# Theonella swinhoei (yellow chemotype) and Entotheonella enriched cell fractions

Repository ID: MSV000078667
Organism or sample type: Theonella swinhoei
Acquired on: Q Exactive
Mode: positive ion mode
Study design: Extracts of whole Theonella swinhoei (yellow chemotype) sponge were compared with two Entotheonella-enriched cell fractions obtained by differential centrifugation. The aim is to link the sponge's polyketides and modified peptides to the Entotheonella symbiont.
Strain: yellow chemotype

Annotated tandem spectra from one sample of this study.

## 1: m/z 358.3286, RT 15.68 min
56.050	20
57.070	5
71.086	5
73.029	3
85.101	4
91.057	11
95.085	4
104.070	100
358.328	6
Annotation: Ion formula C21H44NO3+; adduct and structure open. Estimated probability 0.97.
Fragment ions: 358.328 precursor; 104.070 C4H10NO2+; 95.085 C7H11+; 85.101 C6H13+; 71.086 C5H11+; 57.070 C4H9+; 56.050 C3H6N+

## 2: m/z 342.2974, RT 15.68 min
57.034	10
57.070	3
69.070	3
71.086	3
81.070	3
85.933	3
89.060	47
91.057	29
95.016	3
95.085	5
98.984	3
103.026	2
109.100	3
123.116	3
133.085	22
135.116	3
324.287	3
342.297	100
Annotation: Ion formula C20H40NO3+; adduct and structure open. Estimated probability 0.95.
Fragment ions: 342.297 precursor; 324.287 C20H38NO2+ (loss of H2O); 135.116 C10H15+; 123.116 C9H15+; 109.100 C8H13+; 95.085 C7H11+; 81.070 C6H9+; 71.086 C5H11+; 69.070 C5H9+; 57.070 C4H9+; 57.034 C3H5O+

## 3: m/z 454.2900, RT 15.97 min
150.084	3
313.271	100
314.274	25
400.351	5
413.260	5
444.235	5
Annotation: lysophosphatidylethanolamine; LPE 16:0; C21H44NO7P; [M+H]+. The spectrum gives chain length, not branching or attachment site.
Fragment ions: 313.271 C19H37O3+

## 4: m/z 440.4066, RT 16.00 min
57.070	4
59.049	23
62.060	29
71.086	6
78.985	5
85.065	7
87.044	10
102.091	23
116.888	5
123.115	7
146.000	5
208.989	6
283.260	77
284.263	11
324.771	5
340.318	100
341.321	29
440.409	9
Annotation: C27H54NO3+; most likely C27H53NO3 as [M+H]+. No structure assigned. Estimated probability 0.93.
Fragment ions: 440.409 precursor; 340.318 C21H42NO2+; 123.115 C9H15+; 102.091 C5H12NO+; 87.044 C4H7O2+; 85.065 C5H9O+; 71.086 C5H11+; 62.060 C2H8NO+; 59.049 C3H7O+; 57.070 C4H9+
Ranked candidates for C27H53NO3 [M+H]+: CCCCCCCCCCCCCCCC(=O)OCCN1C(C)(C)CC(O)CC1(C)C (in silico), p=0.20; none of these, p=0.80

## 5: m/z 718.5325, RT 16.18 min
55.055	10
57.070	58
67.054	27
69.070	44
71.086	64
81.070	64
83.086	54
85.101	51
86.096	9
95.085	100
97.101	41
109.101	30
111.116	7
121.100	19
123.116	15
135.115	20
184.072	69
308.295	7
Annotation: [M+H]+ of PC 31:1, C39H76NO8P (rule-based lipid annotation). Sum composition; the individual chains are not resolved.
Fragment ions: 184.072 C5H15NO4P+; 135.115 C10H15+; 123.116 C9H15+; 121.100 C9H13+; 111.116 C8H15+; 109.101 C8H13+; 97.101 C7H13+; 95.085 C7H11+; 86.096 C5H12N+; 85.101 C6H13+; 83.086 C6H11+; 81.070 C6H9+; 71.086 C5H11+; 69.070 C5H9+; 67.054 C5H7+; 57.070 C4H9+; 55.055 C4H7+

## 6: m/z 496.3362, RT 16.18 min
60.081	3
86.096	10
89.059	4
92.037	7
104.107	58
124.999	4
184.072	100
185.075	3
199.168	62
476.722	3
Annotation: LPC 16:0, C24H50NO7P, [M+H]+; lysophosphatidylcholine by its class-specific fragments. Branching and the place of the chain on the backbone are not determined.
Fragment ions: 199.168 C12H23O2+; 184.072 C5H15NO4P+; 104.107 C5H14NO+; 86.096 C5H12N+

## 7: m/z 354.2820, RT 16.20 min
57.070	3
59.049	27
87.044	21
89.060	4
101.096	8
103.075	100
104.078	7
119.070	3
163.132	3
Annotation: C17H40NO6+; most likely C17H36O6 as [M+NH4]+. No structure assigned. Likely class: Organooxygen compounds. Estimated probability 0.95.
Fragment ions: 103.075 C5H11O2+; 101.096 C6H13O+; 89.060 C4H9O2+; 87.044 C4H7O2+; 59.049 C3H7O+
Ranked candidates for C17H36O6 [M+NH4]+: CCCCOCCOCCOCOCCOCCOCCCC, p=0.42; none of these, p=0.58

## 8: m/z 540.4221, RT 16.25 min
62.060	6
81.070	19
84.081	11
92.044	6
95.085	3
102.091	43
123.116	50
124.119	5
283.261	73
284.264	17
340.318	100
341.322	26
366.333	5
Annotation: C31H58NO6+; most likely C31H57NO6 as [M+H]+. No structure assigned. Likely class: Fatty Acyls. Estimated probability 0.94.
Fragment ions: 340.318 C21H42NO2+; 283.261 C18H35O2+; 123.116 C9H15+; 102.091 C5H12NO+; 84.081 C5H10N+; 81.070 C6H9+; 62.060 C2H8NO+
Ranked candidates for C31H57NO6 [M+H]+: CCCCCCCCCCCCCCCC(=O)OCCN1C(C)(C)CC(OC(=O)CCC(=O)O)CC1(C)C (in silico), p=0.23; none of these, p=0.77

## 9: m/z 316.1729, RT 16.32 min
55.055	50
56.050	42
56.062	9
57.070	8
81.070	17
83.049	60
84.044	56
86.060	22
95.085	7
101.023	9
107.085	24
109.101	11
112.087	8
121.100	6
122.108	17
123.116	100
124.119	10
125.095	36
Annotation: Ion formula C15H26NO6+; adduct and structure open. Estimated probability 0.98.
Fragment ions: 125.095 C8H13O+; 123.116 C9H15+; 121.100 C9H13+; 109.101 C8H13+; 107.085 C8H11+; 101.023 C4H5O3+; 95.085 C7H11+; 83.049 C5H7O+; 81.070 C6H9+; 57.070 C4H9+; 55.055 C4H7+

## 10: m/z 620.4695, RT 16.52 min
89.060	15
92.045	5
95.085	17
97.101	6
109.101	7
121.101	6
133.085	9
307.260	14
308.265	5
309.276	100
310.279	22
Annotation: C33H66NO9+; most likely C33H62O9 as [M+NH4]+. No structure assigned. Estimated probability 0.95.
Fragment ions: 309.276 C20H37O2+; 121.101 C9H13+; 109.101 C8H13+; 97.101 C7H13+; 95.085 C7H11+
Ranked candidates for C33H62O9 [M+NH4]+: CCCCCCCCC=CCCCCCCCC(=O)OCCOCC(OCCO)C1CCC(OCCO)C1OCCO, p=0.11; none of these, p=0.89

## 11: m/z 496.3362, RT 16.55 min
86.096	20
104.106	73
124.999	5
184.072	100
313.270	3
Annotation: [M+H]+ of LPC 16:0, C24H50NO7P (rule-based lipid annotation). Branching and the place of the chain on the backbone are not determined.
Fragment ions: 184.072 C5H15NO4P+; 124.999 C2H6O4P+; 104.106 C5H14NO+; 86.096 C5H12N+

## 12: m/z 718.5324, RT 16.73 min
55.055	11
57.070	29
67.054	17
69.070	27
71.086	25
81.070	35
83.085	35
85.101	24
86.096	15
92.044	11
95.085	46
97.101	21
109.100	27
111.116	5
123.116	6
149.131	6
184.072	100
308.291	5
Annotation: phosphatidylcholine; PC 31:1; C39H76NO8P; [M+H]+. Sum composition; the individual chains are not resolved.
Fragment ions: 184.072 C5H15NO4P+; 149.131 C11H17+; 123.116 C9H15+; 111.116 C8H15+; 109.100 C8H13+; 97.101 C7H13+; 95.085 C7H11+; 86.096 C5H12N+; 85.101 C6H13+; 83.085 C6H11+; 81.070 C6H9+; 71.086 C5H11+; 69.070 C5H9+; 67.054 C5H7+; 57.070 C4H9+; 55.055 C4H7+

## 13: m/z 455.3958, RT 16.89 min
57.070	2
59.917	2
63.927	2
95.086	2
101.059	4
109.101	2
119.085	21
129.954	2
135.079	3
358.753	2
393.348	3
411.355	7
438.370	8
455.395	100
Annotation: Ion formula C30H51N2O+; adduct and structure open. Estimated probability 0.97.
Fragment ions: 455.395 precursor; 438.370 C30H48NO+ (loss of NH3); 393.348 C29H45+ (loss of CH6N2O); 135.079 C9H11O+; 119.085 C9H11+; 109.101 C8H13+; 95.086 C7H11+; 57.070 C4H9+

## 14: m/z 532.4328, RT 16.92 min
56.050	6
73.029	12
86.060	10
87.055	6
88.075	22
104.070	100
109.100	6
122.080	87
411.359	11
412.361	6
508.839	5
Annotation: The ion is best explained as C33H58NO4+.
Fragment ions: 411.359 C29H47O+; 122.080 C4H12NO3+; 109.100 C8H13+; 104.070 C4H10NO2+; 88.075 C4H10NO+; 86.060 C4H8NO+; 73.029 C3H5O2+; 56.050 C3H6N+

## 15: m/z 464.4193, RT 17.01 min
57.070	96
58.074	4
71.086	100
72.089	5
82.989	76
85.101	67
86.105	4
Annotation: Ion formula C26H59NO3P+; adduct and structure open. Another ion of the same compound would help confirm this. Estimated probability 0.90.
Fragment ions: 85.101 C6H13+; 82.989 H4O3P+; 71.086 C5H11+; 57.070 C4H9+

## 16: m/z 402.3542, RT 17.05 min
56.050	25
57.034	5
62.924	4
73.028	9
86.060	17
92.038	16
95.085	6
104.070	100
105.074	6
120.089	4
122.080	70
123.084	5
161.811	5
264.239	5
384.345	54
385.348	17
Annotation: C23H48NO4+; most likely C23H47NO4 as [M+H]+. No structure assigned. Likely class: Fatty Acyls. Estimated probability 0.93.
Fragment ions: 384.345 C23H46NO3+ (loss of H2O); 122.080 C4H12NO3+; 104.070 C4H10NO2+; 95.085 C7H11+; 86.060 C4H8NO+; 73.028 C3H5O2+; 57.034 C3H5O+; 56.050 C3H6N+
Ranked candidates for C23H47NO4 [M+H]+: CCCCCCCCCCCCCCCCCCC(=O)OCC(N)(CO)CO (in silico), p=0.04; CCCCCCCCCCCCCCCCCCC(=O)NC(CO)(CO)CO, p=0.04; CCCCCCCCCCCCCCCCCCC(=O)ON(CCO)CCO (in silico), p=0.03; none of these, p=0.89

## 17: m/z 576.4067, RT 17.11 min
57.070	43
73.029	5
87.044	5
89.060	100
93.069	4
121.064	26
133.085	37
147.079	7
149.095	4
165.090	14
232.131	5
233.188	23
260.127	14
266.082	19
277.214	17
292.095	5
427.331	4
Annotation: C30H58NO9+; most likely C30H54O9 as [M+NH4]+. No structure assigned. Likely class: Benzene and substituted derivatives. Estimated probability 0.96.
Fragment ions: 277.214 C18H29O2+; 260.127 C15H18NO3+; 233.188 C16H25O+; 232.131 C14H18NO2+; 165.090 C10H13O2+; 147.079 C10H11O+; 133.085 C6H13O3+; 121.064 C8H9O+; 93.069 C7H9+; 89.060 C4H9O2+; 87.044 C4H7O2+; 73.029 C3H5O2+; 57.070 C4H9+
Ranked candidates for C30H54O9 [M+NH4]+: Anapoe-X-114, CC(C)(C)CC(C)(C)c1ccc(OCCOCCOCCOCCOCCOCCOCCOCCO)cc1, p=0.54; none of these, p=0.46

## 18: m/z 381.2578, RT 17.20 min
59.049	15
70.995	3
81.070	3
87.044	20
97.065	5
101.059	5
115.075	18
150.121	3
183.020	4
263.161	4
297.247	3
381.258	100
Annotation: C20H38NaO5+; most likely C20H38O5 as [M+Na]+. No structure assigned. Another ion of the same compound would help confirm this. Estimated probability 0.91.
Fragment ions: 381.258 precursor; 263.161 C14H24NaO3+; 115.075 C6H11O2+; 101.059 C5H9O2+; 97.065 C6H9O+; 87.044 C4H7O2+; 81.070 C6H9+; 59.049 C3H7O+

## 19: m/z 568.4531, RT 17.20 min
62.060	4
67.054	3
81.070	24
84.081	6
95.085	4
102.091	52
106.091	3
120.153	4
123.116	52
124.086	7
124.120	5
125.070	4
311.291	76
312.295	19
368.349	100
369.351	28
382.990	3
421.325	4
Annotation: C33H62NO6+; most likely C33H61NO6 as [M+H]+. No structure assigned. Likely class: Fatty Acyls. Estimated probability 0.95.
Fragment ions: 368.349 C23H46NO2+; 311.291 C20H39O2+; 123.116 C9H15+; 102.091 C5H12NO+; 95.085 C7H11+; 84.081 C5H10N+; 81.070 C6H9+; 62.060 C2H8NO+
Ranked candidates for C33H61NO6 [M+H]+: CCCCCCCCCCCCCCCCCC(=O)OCCN1C(C)(C)CC(OC(=O)CCC(=O)O)CC1(C)C (in silico), p=0.22; none of these, p=0.78

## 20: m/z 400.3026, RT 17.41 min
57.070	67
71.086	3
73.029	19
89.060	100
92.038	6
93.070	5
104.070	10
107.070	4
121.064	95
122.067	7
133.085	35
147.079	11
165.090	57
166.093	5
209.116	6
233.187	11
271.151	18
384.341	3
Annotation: Ion formula C22H42NO5+; adduct and structure open. Likely class: Benzene and substituted derivatives. Estimated probability 1.00.
Fragment ions: 271.151 C14H23O5+; 209.116 C12H17O3+; 165.090 C10H13O2+; 147.079 C10H11O+; 121.064 C8H9O+; 107.070 C4H11O3+; 93.070 C7H9+; 73.029 C3H5O2+; 57.070 C4H9+

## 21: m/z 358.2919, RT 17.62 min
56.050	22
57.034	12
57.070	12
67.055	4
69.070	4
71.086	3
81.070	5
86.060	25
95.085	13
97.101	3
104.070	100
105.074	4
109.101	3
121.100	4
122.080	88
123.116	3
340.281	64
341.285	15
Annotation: Ion formula C20H40NO4+; adduct and structure open. Estimated probability 1.00.
Fragment ions: 340.281 C20H38NO3+ (loss of H2O); 122.080 C4H12NO3+; 104.070 C4H10NO2+; 95.085 C7H11+; 86.060 C4H8NO+; 81.070 C6H9+; 69.070 C5H9+; 67.055 C5H7+; 57.070 C4H9+; 57.034 C3H5O+; 56.050 C3H6N+

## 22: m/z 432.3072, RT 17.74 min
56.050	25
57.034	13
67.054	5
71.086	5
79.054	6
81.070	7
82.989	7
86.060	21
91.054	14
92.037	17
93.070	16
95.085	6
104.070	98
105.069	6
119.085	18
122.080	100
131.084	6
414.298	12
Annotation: Ion formula C26H42NO4+; adduct and structure open. Estimated probability 1.00.
Fragment ions: 414.298 C26H40NO3+ (loss of H2O); 131.084 C10H11+; 122.080 C4H12NO3+; 119.085 C9H11+; 105.069 C8H9+; 104.070 C4H10NO2+; 95.085 C7H11+; 93.070 C7H9+; 91.054 C7H7+; 86.060 C4H8NO+; 81.070 C6H9+; 79.054 C6H7+; 71.086 C5H11+; 67.054 C5H7+; 57.034 C3H5O+; 56.050 C3H6N+

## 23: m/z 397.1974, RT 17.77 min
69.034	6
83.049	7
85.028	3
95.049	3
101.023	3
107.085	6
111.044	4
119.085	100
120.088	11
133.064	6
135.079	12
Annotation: Ion formula C24H29O5+; adduct and structure open. Estimated probability 0.96.
Fragment ions: 135.079 C9H11O+; 133.064 C9H9O+; 119.085 C9H11+; 107.085 C8H11+; 83.049 C5H7O+; 69.034 C4H5O+
Ranked candidates for C24H30O6 [M+H-H2O]+: Dimethyldibenzylidene sorbitol, Cc1ccc(C2OC3COC(c4ccc(C)c(C)c4)OC3C(C(O)CO)O2)cc1C, p=0.21; Cc1ccc(C)c(C2OC3COC(c4cc(C)ccc4C)OC3C(C(O)CO)O2)c1, p=0.07; none of these, p=0.72

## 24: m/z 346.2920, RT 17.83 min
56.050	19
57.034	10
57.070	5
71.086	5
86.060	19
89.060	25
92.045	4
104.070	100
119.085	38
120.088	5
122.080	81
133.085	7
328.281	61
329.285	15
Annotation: C19H40NO4+; most likely C19H39NO4 as [M+H]+. No structure assigned. Likely class: Fatty Acyls. Estimated probability 0.98.
Fragment ions: 328.281 C19H38NO3+ (loss of H2O); 122.080 C4H12NO3+; 119.085 C9H11+; 104.070 C4H10NO2+; 86.060 C4H8NO+; 71.086 C5H11+; 57.070 C4H9+; 57.034 C3H5O+; 56.050 C3H6N+
Ranked candidates for C19H39NO4 [M+H]+: CCCCCCCCCCCCCCC(=O)NC(CO)(CO)CO, p=0.17; CCCCCCCCCCCCCCC(=O)OCC(N)(CO)CO (in silico), p=0.10; [bis(2-hydroxyethyl)amino] pentadecanoate, CCCCCCCCCCCCCCC(=O)ON(CCO)CCO, p=0.10; none of these, p=0.63

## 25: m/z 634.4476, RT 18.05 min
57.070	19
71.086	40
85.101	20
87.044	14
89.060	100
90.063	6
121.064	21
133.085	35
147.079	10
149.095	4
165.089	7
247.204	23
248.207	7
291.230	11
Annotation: Nonoxynol-9, CCCCCCCCCc1ccc(OCCOCCOCCOCCOCCOCCOCCOCCOCCO)cc1 or a close isomer (C33H60O10, [M+NH4]+). Estimated probability 0.96.
Fragment ions: 291.230 C19H31O2+; 247.204 C17H27O+; 165.089 C10H13O2+; 149.095 C10H13O+; 147.079 C10H11O+; 133.085 C6H13O3+; 121.064 C8H9O+; 89.060 C4H9O2+; 87.044 C4H7O2+; 85.101 C6H13+; 71.086 C5H11+; 57.070 C4H9+
Ranked candidates for C33H60O10 [M+NH4]+: Nonoxynol-9, CCCCCCCCCc1ccc(OCCOCCOCCOCCOCCOCCOCCOCCOCCO)cc1, p=0.47; CCCCCCC(C)(C)c1ccc(OCCOCCOCCOCCOCCOCCOCCOCCOCCO)cc1, p=0.08; CCC(C)CC(C)(CC)c1ccc(OCCOCCOCCOCCOCCOCCOCCOCCOCCO)cc1, p=0.06; CCC(C)CCC(CC)c1ccc(OCCOCCOCCOCCOCCOCCOCCOCCOCCO)cc1, p=0.06; none of these, p=0.33

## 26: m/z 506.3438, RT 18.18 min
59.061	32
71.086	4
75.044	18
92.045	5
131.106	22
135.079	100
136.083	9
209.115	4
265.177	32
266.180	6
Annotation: C29H48NO6+; most likely C29H44O6 as [M+NH4]+. No structure assigned. Likely class: Benzene and substituted derivatives. Estimated probability 0.93.
Fragment ions: 265.177 C16H25O3+; 209.115 C12H17O3+; 135.079 C9H11O+; 131.106 C7H15O2+; 75.044 C3H7O2+
Ranked candidates for C29H44O6 [M+NH4]+: CCCCOCC(O)COc1ccc(C(C)(C)c2ccc(OCC(O)COCCCC)cc2)cc1, p=0.30; CC(C)COCC(O)COc1ccc(C(C)(C)c2ccc(OCC(O)COCC(C)C)cc2)cc1 (in silico), p=0.07; none of these, p=0.63

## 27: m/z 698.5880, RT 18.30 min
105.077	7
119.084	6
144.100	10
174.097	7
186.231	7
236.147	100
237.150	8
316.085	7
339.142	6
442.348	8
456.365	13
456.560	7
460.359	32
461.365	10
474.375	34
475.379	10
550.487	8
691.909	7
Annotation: Fragments are those of a DGTS or DGTA betaine lipid. Mass fits DGTS 31:0, C41H79NO7, as [M+H]+. Only the total of carbons and double bonds is known.
Fragment ions: 474.375 C26H52NO6+; 460.359 C25H50NO6+; 456.365 C26H50NO5+; 236.147 C10H22NO5+; 119.084 C9H11+

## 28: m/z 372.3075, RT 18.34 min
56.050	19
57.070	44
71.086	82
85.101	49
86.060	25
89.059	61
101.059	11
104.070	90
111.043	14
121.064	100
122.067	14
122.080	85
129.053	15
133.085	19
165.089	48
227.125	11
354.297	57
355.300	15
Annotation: Ion formula C21H42NO4+; adduct and structure open. Estimated probability 0.93.
Fragment ions: 354.297 C21H40NO3+ (loss of H2O); 165.089 C10H13O2+; 129.053 C6H9O3+; 122.080 C4H12NO3+; 121.064 C8H9O+; 111.043 C6H7O2+; 104.070 C4H10NO2+; 101.059 C5H9O2+; 86.060 C4H8NO+; 85.101 C6H13+; 71.086 C5H11+; 57.070 C4H9+; 56.050 C3H6N+

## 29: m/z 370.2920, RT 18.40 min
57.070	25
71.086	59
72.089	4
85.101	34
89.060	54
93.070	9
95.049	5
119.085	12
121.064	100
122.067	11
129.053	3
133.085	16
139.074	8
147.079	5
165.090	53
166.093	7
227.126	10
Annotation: C21H40NO4+; most likely C21H36O4 as [M+NH4]+. No structure assigned. Estimated probability 0.94.
Fragment ions: 227.126 C12H19O4+; 165.090 C10H13O2+; 147.079 C10H11O+; 139.074 C8H11O2+; 121.064 C8H9O+; 119.085 C9H11+; 95.049 C6H7O+; 93.070 C7H9+; 85.101 C6H13+; 71.086 C5H11+; 57.070 C4H9+
Ranked candidates for C21H36O4 [M+NH4]+: CCCCCCC(C)(C)c1ccc(OCCOCCOCCO)cc1, p=0.30; none of these, p=0.70
